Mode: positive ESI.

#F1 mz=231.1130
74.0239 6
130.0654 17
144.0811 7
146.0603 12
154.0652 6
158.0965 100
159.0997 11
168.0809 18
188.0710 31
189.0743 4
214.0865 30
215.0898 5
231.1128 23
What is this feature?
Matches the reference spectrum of Tetrahydroharman-3-carboxylic acid. Formula C13H14N2O2, ion [M+H]+, structure CC1NC(C(=O)O)Cc2c1[nH]c1ccccc21. Belongs to Harmala alkaloids. Retention 2.2 min.
Peak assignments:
  74.0239 C2H4NO2+
  130.0654 C9H8N+ indolylmethyl (quinolinium)
  144.0811 C10H10N+ (C3H5NO2 lost)
  146.0603 C9H8NO+ (C4H7NO lost)
  154.0652 C11H8N+ (C2H7NO2 lost)
  158.0965 C11H12N+ (C2H3NO2 lost)
  168.0809 C12H10N+ (CH5NO2 lost)
  188.0710 C11H10NO2+ (C2H5N lost)
  214.0865 C13H12NO2+ (NH3 lost)
  231.1128 C13H15N2O2+ (precursor)

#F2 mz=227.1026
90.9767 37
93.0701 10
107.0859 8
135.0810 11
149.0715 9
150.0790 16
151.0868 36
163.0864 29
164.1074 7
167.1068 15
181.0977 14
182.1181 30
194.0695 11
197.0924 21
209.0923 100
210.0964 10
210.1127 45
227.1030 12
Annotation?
Likely formula C10H14N2O4 ([M+H]+, ion C10H15N2O4+). (p = 0.96). Retention 2.2 min.
Peak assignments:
  93.0701 C7H9+
  107.0859 C8H11+
  135.0810 C9H11O+ (CH4N2O3 lost)
  149.0715 C8H9N2O+ (C2H6O3 lost)
  150.0790 C8H10N2O+•
  151.0868 C8H11N2O+ (C2H4O3 lost)
  163.0864 C9H11N2O+ (CH2O2 + H2O lost)
  181.0977 C9H13N2O2+ (CH2O2 lost)
  194.0695 C9H10N2O3+•
  197.0924 C9H13N2O3+ (CH2O lost)
  209.0923 C10H13N2O3+ (H2O lost)
  227.1030 C10H15N2O4+ (precursor)

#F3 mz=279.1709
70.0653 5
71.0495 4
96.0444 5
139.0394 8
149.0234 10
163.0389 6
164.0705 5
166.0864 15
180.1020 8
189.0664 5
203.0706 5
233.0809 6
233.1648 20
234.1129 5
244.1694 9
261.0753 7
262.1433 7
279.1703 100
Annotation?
Best ion formula, uncertain: C15H23N2O3+. (p = 0.83). Retention 2.3 min.
Peak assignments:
  70.0653 C4H8N+
  71.0495 C4H7O+
  96.0444 C5H6NO+
  139.0394 C7H7O3+
  149.0234 C8H5O3+
  163.0389 C9H7O3+
  164.0705 C9H10NO2+
  166.0864 C9H12NO2+
  180.1020 C10H14NO2+ (C5H9NO lost)
  233.1648 C14H21N2O+ (CH2O2 lost)
  234.1129 C13H16NO3+ (C2H7N lost)
  262.1433 C15H20NO3+ (NH3 lost)
  279.1703 C15H23N2O3+ (precursor)

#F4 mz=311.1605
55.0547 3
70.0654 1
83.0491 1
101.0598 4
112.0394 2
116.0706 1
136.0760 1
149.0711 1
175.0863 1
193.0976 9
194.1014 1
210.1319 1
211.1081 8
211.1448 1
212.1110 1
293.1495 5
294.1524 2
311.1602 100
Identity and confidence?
Best ion formula, uncertain: C15H23N2O5+. (p = 0.68). Retention 2.3 min.
Candidates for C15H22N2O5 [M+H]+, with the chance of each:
  5-[[3-(4-carboxybutoxy)-2-pyridinyl]amino]pentanoic acid, O=C(O)CCCCNc1ncccc1OCCCCC(=O)O (0.31)
  O=C(O)CCCCN(CCCCC(=O)O)c1ncccc1O (in silico) (0.03)
  other (0.66)
Peak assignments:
  55.0547 C4H7+
  70.0654 C4H8N+
  83.0491 C5H7O+
  101.0598 C5H9O2+
  112.0394 C5H6NO2+
  116.0706 C5H10NO2+
  136.0760 C8H10NO+
  149.0711 C8H9N2O+
  175.0863 C10H11N2O+
  193.0976 C10H13N2O2+
  211.1081 C10H15N2O3+
  211.1448 C11H19N2O2+
  293.1495 C15H21N2O4+ (H2O lost)
  311.1602 C15H23N2O5+ (precursor)

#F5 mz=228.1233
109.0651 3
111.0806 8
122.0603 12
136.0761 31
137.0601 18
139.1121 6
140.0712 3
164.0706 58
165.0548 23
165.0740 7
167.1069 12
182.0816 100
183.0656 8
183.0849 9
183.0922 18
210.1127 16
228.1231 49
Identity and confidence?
Ion formula C11H18NO4+; adduct and structure open. (p = 1.00). Retention 2.3 min.
Peak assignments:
  111.0806 C7H11O+
  122.0603 C7H8NO+
  136.0761 C8H10NO+ (C3H8O3 lost)
  137.0601 C8H9O2+ (C3H9NO2 lost)
  139.1121 C9H15O+ (C2H3NO3 lost)
  164.0706 C9H10NO2+ (C2H8O2 lost)
  165.0548 C9H9O3+ (C2H9NO lost)
  167.1069 C10H15O2+ (CH3NO2 lost)
  182.0816 C9H12NO3+ (C2H6O lost)
  183.0656 C9H11O4+ (C2H7N lost)
  210.1127 C11H16NO3+ (H2O lost)
  228.1231 C11H18NO4+ (precursor)

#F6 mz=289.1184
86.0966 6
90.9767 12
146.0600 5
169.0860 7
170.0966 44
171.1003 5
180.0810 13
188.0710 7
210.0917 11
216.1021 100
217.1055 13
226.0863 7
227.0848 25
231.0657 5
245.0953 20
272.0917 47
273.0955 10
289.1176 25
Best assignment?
Ion formula C15H17N2O4+; adduct and structure open. Class: Harmala alkaloids. (p = 0.98). Retention 2.4 min.
Peak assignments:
  86.0966 C5H12N+
  146.0600 C9H8NO+
  169.0860 C9H13O3+
  170.0966 C12H12N+
  180.0810 C13H10N+
  188.0710 C11H10NO2+
  210.0917 C14H12NO+ (CH5NO3 lost)
  216.1021 C13H14NO2+ (C2H3NO2 lost)
  226.0863 C14H12NO2+ (CH5NO2 lost)
  231.0657 C13H11O4+ (C2H6N2 lost)
  272.0917 C15H14NO4+ (NH3 lost)
  289.1176 C15H17N2O4+ (precursor)

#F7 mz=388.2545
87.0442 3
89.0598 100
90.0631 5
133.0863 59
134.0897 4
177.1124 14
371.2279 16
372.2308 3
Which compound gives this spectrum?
C16H34O9, seen as [M+NH4]+; assigned to Octaethylene glycol, OCCOCCOCCOCCOCCOCCOCCOCCO. Class: Organooxygen compounds. (p = 0.90). Retention 2.4 min.
Candidates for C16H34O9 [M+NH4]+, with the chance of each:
  Octaethylene glycol, OCCOCCOCCOCCOCCOCCOCCOCCO (0.90)
  other (0.10)
Peak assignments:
  89.0598 C4H9O2+ (*CCOCCO)
  133.0863 C6H13O3+ (*CCOCCOCCO)
  177.1124 C8H17O4+ (*CCOCCOCCOCCO)
  371.2279 C16H35O9+ (NH3 lost)

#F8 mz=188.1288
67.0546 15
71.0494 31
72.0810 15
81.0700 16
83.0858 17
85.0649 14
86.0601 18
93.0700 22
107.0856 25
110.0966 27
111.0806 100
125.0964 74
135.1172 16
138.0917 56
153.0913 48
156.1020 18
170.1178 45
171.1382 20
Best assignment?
Ion formula C9H18NO3+; adduct and structure open. (p = 0.96). Retention 2.4 min.
Peak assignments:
  67.0546 C5H7+
  71.0494 C4H7O+
  72.0810 C4H10N+
  81.0700 C6H9+
  83.0858 C6H11+
  85.0649 C5H9O+
  86.0601 C4H8NO+
  93.0700 C7H9+ (C2H9NO3 lost)
  107.0856 C8H11+ (CH7NO3 lost)
  110.0966 C7H12N+ (C2H6O3 lost)
  111.0806 C7H11O+ (C2H7NO2 lost)
  125.0964 C8H13O+ (CH5NO2 lost)
  138.0917 C8H12NO+ (CH6O2 lost)
  153.0913 C9H13O2+ (H2O + NH3 lost)
  156.1020 C8H14NO2+ (CH4O lost)
  170.1178 C9H16NO2+ (H2O lost)
